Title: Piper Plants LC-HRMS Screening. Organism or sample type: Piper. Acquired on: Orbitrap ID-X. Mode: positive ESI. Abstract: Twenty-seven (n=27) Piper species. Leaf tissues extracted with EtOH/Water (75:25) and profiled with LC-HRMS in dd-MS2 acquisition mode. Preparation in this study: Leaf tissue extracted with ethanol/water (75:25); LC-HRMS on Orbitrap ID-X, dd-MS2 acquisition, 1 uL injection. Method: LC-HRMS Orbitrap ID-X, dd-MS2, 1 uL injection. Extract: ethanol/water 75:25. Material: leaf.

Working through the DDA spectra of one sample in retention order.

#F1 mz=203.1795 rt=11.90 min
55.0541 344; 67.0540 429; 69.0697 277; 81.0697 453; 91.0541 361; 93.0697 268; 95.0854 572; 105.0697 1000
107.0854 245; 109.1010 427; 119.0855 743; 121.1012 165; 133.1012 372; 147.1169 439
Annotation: Composition C15H23+; not identified further.
Peak formulas, by exact mass: 55.0541: C4H7+ | 67.0540: C5H7+ | 69.0697: C5H9+ | 81.0697: C6H9+ | 91.0541: C7H7+ | 93.0697: C7H9+ | 95.0854: C7H11+ | 105.0697: C8H9+ | 107.0854: C8H11+ | 109.1010: C8H13+ | 119.0855: C9H11+ | 121.1012: C9H13+ | 133.1012: C10H13+ | 147.1169: C11H15+

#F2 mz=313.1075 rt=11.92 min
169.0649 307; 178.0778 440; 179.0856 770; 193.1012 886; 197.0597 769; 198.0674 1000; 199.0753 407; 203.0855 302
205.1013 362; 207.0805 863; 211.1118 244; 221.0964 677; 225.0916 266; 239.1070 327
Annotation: Best ion formula, uncertain: C18H17O5+.
Peak formulas, by exact mass: 169.0649: C12H9O+ | 178.0778: C14H10+• | 179.0856: C14H11+ | 193.1012: C15H13+ | 197.0597: C13H9O2+ | 198.0674: C13H10O2+• | 199.0753: C13H11O2+ | 203.0855: C16H11+ | 205.1013: C16H13+ | 207.0805: C15H11O+ | 211.1118: C15H15O+ | 221.0964: C16H13O+ | 225.0916: C15H13O2+ | 239.1070: C16H15O2+

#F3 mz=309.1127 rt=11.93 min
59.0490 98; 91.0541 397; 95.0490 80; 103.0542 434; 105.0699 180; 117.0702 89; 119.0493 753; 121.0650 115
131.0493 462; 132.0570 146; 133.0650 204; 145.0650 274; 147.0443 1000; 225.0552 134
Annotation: Composition C19H17O4+; not identified further.
Peak formulas, by exact mass: 59.0490: C3H7O+ | 91.0541: C7H7+ | 95.0490: C6H7O+ | 103.0542: C8H7+ | 105.0699: C8H9+ | 117.0702: C9H9+ | 119.0493: C8H7O+ | 121.0650: C8H9O+ | 131.0493: C9H7O+ | 132.0570: C9H8O+• | 133.0650: C9H9O+ | 145.0650: C10H9O+ | 147.0443: C9H7O2+ | 225.0552: C14H9O3+

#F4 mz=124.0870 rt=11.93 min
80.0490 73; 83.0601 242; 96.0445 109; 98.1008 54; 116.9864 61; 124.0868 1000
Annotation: Composition C6H10N3+; not identified further.
Peak formulas, by exact mass: 80.0490: C5H6N+ | 83.0601: C4H7N2+ | 124.0868: precursor

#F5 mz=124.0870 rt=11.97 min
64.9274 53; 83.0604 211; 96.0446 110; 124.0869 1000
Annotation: Composition C6H10N3+; not identified further.
Peak formulas, by exact mass: 83.0604: C4H7N2+ | 124.0869: precursor
